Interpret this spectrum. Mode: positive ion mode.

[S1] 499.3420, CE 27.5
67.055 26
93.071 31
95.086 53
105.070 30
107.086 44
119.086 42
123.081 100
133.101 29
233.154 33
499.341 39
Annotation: The ion is C31H47O5+.
Fragment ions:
67.055: C5H7+
93.071: C7H9+
95.086: C7H11+
105.070: C8H9+
107.086: C8H11+
119.086: C9H11+
123.081: C8H11O+
133.101: C10H13+
233.154: C15H21O2+
499.341: precursor
Chance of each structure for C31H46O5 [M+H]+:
C=C(C)C1CCC2(C)C(C(=O)C=C3C4CC(C)(C(=O)O)CCC4(C)CCC32C)C1(C)CCC(=O)OC: 0.07
C=C(C)C1CCC2(C)C(C(=O)C=C3C4CC(C)(C(=O)OC)CCC4(C)CCC32C)C1(C)CCC(=O)O: 0.04
not listed: 0.89

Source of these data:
Study organism: Schisandra chinensis
Instrument: Q Exactive
Dataset: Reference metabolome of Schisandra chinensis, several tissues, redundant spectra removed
